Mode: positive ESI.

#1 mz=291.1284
strong (>30%): 129.0654 [C5H9N2O2+] 130.0476 132.0649 [C5H10NO3+] 158.0932 [C6H12N3O2+] 159.0753 [C6H11N2O3+] 160.0594 [C6H10NO4+]
medium (5-30%): 44.0493 [C2H6N+] 56.0488 [C3H6N+] 71.0657 74.0596 [C3H8NO+] 86.0585 87.0551 [C3H7N2O+] 89.0588 [C4H9O2+] 101.0706 [C4H9N2O+] 113.0701 [C5H9N2O+] 114.0547 [C5H8NO2+] 131.0534 131.0798 133.0700 141.0647 [C6H9N2O2+] 141.0990 144.0108 150.0515 [C3H8N3O4+] 158.0443 [C6H8NO4+] 199.0662 217.0777 246.1033 274.1755
Likely formula C10H18N4O6 ([M+H]+, ion C10H19N4O6+). Likely class: Carboxylic acids and derivatives. (p = 0.95). RT = 27.2 min.
Possible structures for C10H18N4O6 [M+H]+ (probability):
  NC(=O)CN(CCN(CC(=O)O)CC(=O)O)CC(N)=O, p=31%
  NC(=O)CN(CCN(CC(N)=O)CC(=O)O)CC(=O)O, p=15%
  NC(=O)CN(CCN(CNC=O)CC(=O)O)COC=O, p=4%
  not listed, p=50%

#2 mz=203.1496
strong (>30%): 70.0656 [C4H8N+] 71.0605 [C3H7N2+] 116.0705 [C5H10NO2+]
medium (5-30%): 46.0657 [C2H8N+] 72.0813 [C4H10N+] 88.0870 [C3H10N3+] 115.0862 [C5H11N2O+] 158.1283 [C7H16N3O+] 172.1062 203.1499 [C8H19N4O2+ precursor]
weak (<5%): 126.1023 133.0963
Likely formula C8H18N4O2 ([M+H]+, ion C8H19N4O2+). Likely class: Carboxylic acids and derivatives. (p = 0.99). RT = 24.3 min

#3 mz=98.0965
strong (>30%): 42.0342 [C2H4N+] 56.9432 70.0663 [C4H8N+] 98.0973 [C6H12N+ precursor]
medium (5-30%): 41.0395 [C3H5+] 52.9413 53.0393 [C4H5+] 68.0499 [C4H6N+] 83.0723
weak (<5%): 44.0126 55.0541 57.0581 70.0970 96.0825
Composition C6H12N+; not identified further. (p = 1.00). RT = 27.8 min.
Possible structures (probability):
  1-methylpiperidin-3-ol, CN1CCCC(O)C1 as [M+H-H2O]+, p=10%
  1-methyl-1-azoniabicyclo[3.1.0]hexane, C[N+]12CCCC1C2 as [M]+, p=5%
  1-ethyl-3,4-dihydro-2H-pyrrol-1-ium, CC[N+]1=CCCC1 as [M]+, p=3%
  not listed, p=82%

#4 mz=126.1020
strong (>30%): 96.0689 97.0764 [C5H9N2+] 109.0761 [C6H9N2+]
medium (5-30%): 44.0482 [C2H6N+] 56.0490 [C3H6N+] 81.0421 95.0610 [C5H7N2+] 126.1016 [C6H12N3+ precursor]
weak (<5%): 70.0634 83.0616 [C4H7N2+] 85.0753 109.1177
Likely formula C6H11N3 ([M+H]+, ion C6H12N3+). Likely class: Azoles. (p = 0.99). RT = 26.9 min.
Possible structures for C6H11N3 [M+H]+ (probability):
  3-methylhistamine, Cn1cncc1CCN, p=28%
  1-Methylhistamine, Cn1cnc(CCN)c1, p=5%
  not listed, p=67%

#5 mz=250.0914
strong (>30%): 84.0451 [C4H6NO+] 112.0384 [C5H6NO2+] 118.0502 [C4H8NO3+] 130.0523 143.0570 154.0466 172.0598 [C7H10NO4+] 184.0602 [C8H10NO4+]
medium (5-30%): 60.0456 [C2H6NO+] 61.0284 [C2H5O2+] 77.0347 80.0510 88.0389 [C3H6NO2+] 96.0437 [C5H6NO+] 97.0277 [C5H5O2+] 106.0494 [C3H8NO3+] 110.0578 111.0409 116.0320 122.0599 [C7H8NO+] 124.0345 126.0535 [C6H8NO2+] 142.0504 [C6H8NO3+] 158.0248 161.0686 203.9609 204.0849 [C8H14NO5+] 232.0810 [C9H14NO6+]
Composition C9H16NO7+; not identified further. (p = 0.98). RT = 26.0 min.
Possible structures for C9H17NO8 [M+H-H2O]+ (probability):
  O=C(O)C(CO)NC1C(O)OC(CO)C(O)C1O (in silico), p=10%
  O=CC(NC(CO)C(=O)O)C(O)C(O)C(O)CO (in silico), p=6%
  O=C(O)C(CO)NC1OC(CO)C(O)C(O)C1O, p=3%
  not listed, p=81%

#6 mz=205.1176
strong (>30%): 72.0813 [C4H10N+]
medium (5-30%): 71.0747 114.0545 [C5H8NO2+] 116.0699 [C5H10NO2+] 130.0497 [C5H8NO3+] 132.0631
weak (<5%): 56.0493 [C3H6N+] 70.0636 123.9549 131.0771 160.0571
Likely formula C8H16N2O4 ([M+H]+, ion C8H17N2O4+). Likely class: Carboxylic acids and derivatives. (p = 0.96). RT = 26.6 min

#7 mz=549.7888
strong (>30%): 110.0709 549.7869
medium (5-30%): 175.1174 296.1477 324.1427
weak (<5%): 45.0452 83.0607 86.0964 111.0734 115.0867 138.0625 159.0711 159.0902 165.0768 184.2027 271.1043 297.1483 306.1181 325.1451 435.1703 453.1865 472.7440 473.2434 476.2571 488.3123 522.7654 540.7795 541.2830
Unassigned. RT = 27.1 min

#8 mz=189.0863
strong (>30%): 56.0499 [C3H6N+] 102.0556 [C4H8NO2+]
medium (5-30%): 70.0644 [C4H8N+] 74.0608 [C3H8NO+] 114.0551 [C5H8NO2+] 143.0517
weak (<5%): 72.0799 [C4H10N+] 109.0771
Ion formula probably C7H13N2O4+. Likely class: Carboxylic acids and derivatives. (p = 0.84). RT = 24.2 min

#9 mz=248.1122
strong (>30%): 85.0282 [C4H5O2+ acylcarnitine marker] 144.1006 [C7H14NO2+]
medium (5-30%): 58.0652 [C3H8N+ dimethyliminium] 60.0811 [C3H10N+ protonated trimethylamine] 84.0810 103.0378 130.0488 204.1255 248.1129 [C10H18NO6+ precursor]
weak (<5%): 59.0720 109.1004 116.0867 162.0166
C10H17NO6, seen as [M+H]+. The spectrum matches Malonylcarnitine, C[N+](C)(C)CC(CC(=O)[O-])OC(=O)CC(=O)O (MSI level 2). Shorthand CAR 3:1;O2. (Lipids and lipid-like molecules > Fatty Acyls). RT = 23.6 min

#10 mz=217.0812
strong (>30%): 56.0499 [C3H6N+] 98.0841 102.0548 [C4H8NO2+] 157.0964
medium (5-30%): 58.0648 [C3H8N+] 84.0803 [C5H10N+] 99.0908 [C5H11N2+] 113.1069 116.0697 [C5H10NO2+] 142.0867 [C7H12NO2+] 143.0812 [C6H11N2O2+] 171.0739 189.0874 [C7H13N2O4+]
weak (<5%): 42.0333 70.0653 [C4H8N+] 86.0593 90.0565 114.0556 130.0873 146.0383 154.1225 156.1497 171.1149 172.1332 199.0676
Likely formula C8H12N2O5 ([M+H]+, ion C8H13N2O5+). Likely class: Carboxylic acids and derivatives. (p = 0.88). RT = 24.3 min.
Possible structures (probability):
  2-[4-(carboxymethyl)-3-oxopiperazin-1-yl]acetic acid, O=C(O)CN1CCN(CC(=O)O)C(=O)C1 as [M+H]+, p=39%
  Ethylenediaminetriacetic acid, O=C(O)CNCCN(CC(=O)O)CC(=O)O as [M+H-H2O]+, p=10%
  not listed, p=51%

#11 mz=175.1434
strong (>30%): 84.0814 [C5H10N+]
medium (5-30%): 42.0346 43.0183 56.0500 [C3H6N+] 79.0541 130.0855 [C6H12NO2+]
weak (<5%): 46.0665 [C2H8N+] 57.0693 [C4H9+] 85.0620 86.0960 [C5H12N+] 98.9847 130.0507 130.1233 [C7H16NO+] 158.1156
Formula C8H18N2O2, ion [M+H]+. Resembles N6,N6-Dimethyllysine (CN(C)CCCCC(N)C(=O)O) but not peak for peak; possibly an isomer. (Organic acids and derivatives > Carboxylic acids and derivatives). RT = 26.1 min

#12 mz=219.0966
strong (>30%): 44.0502 [C2H6N+] 84.0435 [C4H6NO+] 90.0544 [C3H8NO2+]
medium (5-30%): 102.0555 [C4H8NO2+] 128.0699 [C6H10NO2+] 130.0508 [C5H8NO3+] 156.0635 161.1341
weak (<5%): 57.0704 88.0411 145.1012 173.0900 200.9189 202.0662 203.0743
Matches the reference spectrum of Gamma-Glutamylalanine. Formula C8H14N2O5, ion [M+H]+, structure CC(NC(=O)CCC(N)C(=O)O)C(=O)O. Class: Carboxylic acids and derivatives. RT = 27.0 min

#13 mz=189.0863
strong (>30%): 56.0499 [C3H6N+] 102.0557 [C4H8NO2+]
medium (5-30%): 43.0183 [C2H3O+] 44.0494 [C2H6N+] 58.0646 [C3H8N+] 74.0595 [C3H8NO+]
weak (<5%): 85.0742 91.0532 96.0429 174.0995
Likely formula C7H12N2O4 ([M+H]+, ion C7H13N2O4+). Likely class: Carboxylic acids and derivatives. (p = 0.82). RT = 24.8 min.
Possible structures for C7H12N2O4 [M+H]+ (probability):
  2-[3-(carboxymethyl)imidazolidin-1-yl]acetic acid, O=C(O)CN1CCN(CC(=O)O)C1, p=14%
  not listed, p=86%

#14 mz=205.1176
strong (>30%): 44.0503 [C2H6N+] 72.0813 [C4H10N+] 116.0711 [C5H10NO2+]
medium (5-30%): 56.0509 [C3H6N+] 160.0582
weak (<5%): 70.0633 73.0015 80.9589
Likely formula C8H16N2O4 ([M+H]+, ion C8H17N2O4+). Likely class: Carboxylic acids and derivatives. (p = 0.99). RT = 27.3 min

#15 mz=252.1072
strong (>30%): 44.0501 [C2H6N+] 86.0605 [C4H8NO+] 97.0285 [C5H5O2+] 102.0538 [C4H8NO2+] 170.0797 [C8H12NO3+] 188.0897 216.0874 [C9H14NO5+] 234.0983 [C9H16NO6+]
medium (5-30%): 56.0494 [C3H6N+] 67.0549 [C5H7+] 69.0325 [C4H5O+] 69.0709 [C5H9+] 72.0434 [C3H6NO+] 74.0593 [C3H8NO+] 84.0445 [C4H6NO+] 90.0555 [C3H8NO2+] 98.0601 [C5H8NO+] 99.0414 104.1038 127.0374 128.0667 132.0630 134.0566 143.0579 144.0605 152.0657 168.0631 174.0764 [C7H12NO4+]
Likely formula C9H17NO7 ([M+H]+, ion C9H18NO7+). Likely class: Carboxylic acids and derivatives. (p = 0.94). RT = 23.8 min.
Possible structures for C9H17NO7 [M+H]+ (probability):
  N-(1-Deoxy-1-fructosyl)alanine, CC(NCC1(O)OC(CO)C(O)C1O)C(=O)O, p=11%
  N-(1-deoxy-fructopyranos-1-yl)-alanine betaine, CC(NCC1(O)OCC(O)C(O)C1O)C(=O)O, p=11%
  CC(NCC(=O)C(O)C(O)C(O)CO)C(=O)O, p=6%
  CC(NC(C=O)C(O)C(O)C(O)CO)C(=O)O, p=4%
  CC(NC1(CO)OCC(O)C(O)C1O)C(=O)O, p=4%
  not listed, p=64%

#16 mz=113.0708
strong (>30%): 70.0656 [C4H8N+]
medium (5-30%): 41.0395 [C3H5+] 42.0336 [C2H4N+] 43.0552 [C3H7+] 72.9375
weak (<5%): 53.0389 [C4H5+] 55.0547 68.0492 70.0967
Likely formula C5H8N2O ([M+H]+, ion C5H9N2O+). (p = 0.94). RT = 23.6 min

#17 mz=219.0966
strong (>30%): 56.0502 [C3H6N+] 130.0496 [C5H8NO3+]
medium (5-30%): 45.0333 [C2H5O+] 57.0700 [C4H9+] 67.0538 [C5H7+] 72.0427 84.0438 [C4H6NO+] 86.0609 [C4H8NO+] 90.8993 102.0526 113.1088 156.0622
weak (<5%): 44.0487 [C2H6N+] 70.0634 131.0548 138.0548 142.0499 202.0653
Likely formula C8H14N2O5 ([M+H]+, ion C8H15N2O5+). Likely class: Carboxylic acids and derivatives. (p = 0.99). RT = 23.9 min.
Possible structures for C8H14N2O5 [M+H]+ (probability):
  N-lactoylglutamine, CC(O)C(=O)NC(CCC(N)=O)C(=O)O, p=15%
  CC(NC(=O)CCC(N)C(=O)O)C(=O)O, p=11%
  5-amino-2-[[(1R)-1-carboxyethyl]amino]-5-oxopentanoic acid, CC(NC(CCC(N)=O)C(=O)O)C(=O)O, p=6%
  Alanine glutamate, CC(N)C(=O)NC(CCC(=O)O)C(=O)O, p=4%
  not listed, p=64%

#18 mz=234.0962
strong (>30%): 56.0498 [C3H6N+] 69.0331 [C4H5O+] 74.0605 [C3H8NO+] 87.0312 90.0548 [C3H8NO2+] 97.0285 [C5H5O2+] 102.0546 [C4H8NO2+] 112.0391 [C5H6NO2+] 122.0585 [C7H8NO+] 143.0572 161.0672 170.0801 [C8H12NO3+] 188.0917 [C8H14NO4+] 216.0849 [C9H14NO5+]
medium (5-30%): 44.0491 [C2H6N+] 45.0345 [C2H5O+] 59.0372 69.0696 [C5H9+] 80.0489 [C5H6N+] 84.0443 [C4H6NO+] 85.0292 [C4H5O2+] 86.0593 [C4H8NO+] 97.0524 100.0393 [C4H6NO2+] 110.0615 [C6H8NO+] 114.0536 [C5H8NO2+] 126.0537 [C6H8NO2+] 127.0384 [C6H7O3+]
Composition C9H16NO6+; not identified further. Likely class: Carboxylic acids and derivatives. (p = 0.99). RT = 23.5 min

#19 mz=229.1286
strong (>30%): 70.0655 [C4H8N+]
medium (5-30%): 114.0654 [C4H8N3O+] 116.0703 [C5H10NO2+] 166.0974 [C8H12N3O+] 184.1081 [C8H14N3O2+] 212.1026 [C9H14N3O3+]
weak (<5%): 44.0509 71.0701 72.0441 72.0814 124.0857 201.9662
Level 3: C9H16N4O3 | [M+H]+ | N(delta)-(5-Methyl-4-oxo-2-imidazolin-2-yl)ornithine or isomer | C1(C)N=C(NCCCC(N)C(=O)O)NC1=O Alternative with the same formula: Cc1[nH]c(NCCCC(N)C(=O)O)nc1O. (Organic acids and derivatives > Carboxylic acids and derivatives). RT = 23.8 min

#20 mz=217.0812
strong (>30%): 56.0496 [C3H6N+] 102.0539 [C4H8NO2+]
medium (5-30%): 59.0357 85.0774 [C4H9N2+] 98.0832 99.0904 [C5H11N2+] 131.0776 143.0811 [C6H11N2O2+] 144.9778 145.0930 171.1150 171.9867
weak (<5%): 170.0755 189.0859 [C7H13N2O4+]
Likely formula C8H12N2O5 ([M+H]+, ion C8H13N2O5+). Likely class: Carboxylic acids and derivatives. (p = 0.91). RT = 24.9 min.
Possible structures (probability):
  2-[4-(carboxymethyl)-3-oxopiperazin-1-yl]acetic acid, O=C(O)CN1CCN(CC(=O)O)C(=O)C1 as [M+H]+, p=39%
  Ethylenediaminetriacetic acid, O=C(O)CNCCN(CC(=O)O)CC(=O)O as [M+H-H2O]+, p=10%
  not listed, p=51%

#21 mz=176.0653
strong (>30%): 44.0500 [C2H6N+] 70.0286 [C3H4NO+] 74.0245 [C2H4NO2+] 88.0401 [C3H6NO2+] 112.0496 [C4H6N3O+]
medium (5-30%): 43.0291 46.0290 [CH4NO+] 60.0548 70.0665 [C4H8N+] 86.0689 98.0322 113.0719 116.0320 131.0440 [C4H7N2O3+] 142.0721 158.0548 [C5H8N3O3+] 159.0766
weak (<5%): 88.1003 98.0615 115.0750 120.0747 130.0589 134.0409
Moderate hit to Guanidinosuccinate, N=C(N)NC(CC(=O)O)C(=O)O; C5H9N3O4 as [M+H]+. The formula is firmer than the structure. Belongs to Carboxylic acids and derivatives. RT = 24.1 min

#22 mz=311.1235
strong (>30%): 136.0750 [C8H10NO+ tyrosine immonium] 147.0438 [C9H7O2+] 165.0541 [C9H9O3+] 182.0798 [C9H12NO3+] 202.0850 [C12H12NO2+]
medium (5-30%): 45.0316 84.0439 [C4H6NO+] 91.0527 [C7H7+ benzyl/tropylium] 123.0428 [C7H7O2+] 130.0496 [C5H8NO3+] 148.0625 151.1497 165.9358 205.0665 222.0354 227.1396 248.0903 [C13H14NO4+] 253.0311 267.1411 294.0992 [C14H16NO6+]
weak (<5%): 71.0857 95.0491 [C6H7O+] 119.0488 [C8H7O+] 136.1210 152.0036 165.8653 209.1142
C14H18N2O6, seen as [M+H]+. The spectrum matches Glutamyltyrosine, NC(CCC(=O)NC(Cc1ccc(O)cc1)C(=O)O)C(=O)O (MSI level 2). Belongs to Organic acids and derivatives / Carboxylic acids and derivatives. RT = 24.5 min

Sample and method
Sample origin: Homo sapiens
Instrument: 6545 Q-TOF LC/MS
Study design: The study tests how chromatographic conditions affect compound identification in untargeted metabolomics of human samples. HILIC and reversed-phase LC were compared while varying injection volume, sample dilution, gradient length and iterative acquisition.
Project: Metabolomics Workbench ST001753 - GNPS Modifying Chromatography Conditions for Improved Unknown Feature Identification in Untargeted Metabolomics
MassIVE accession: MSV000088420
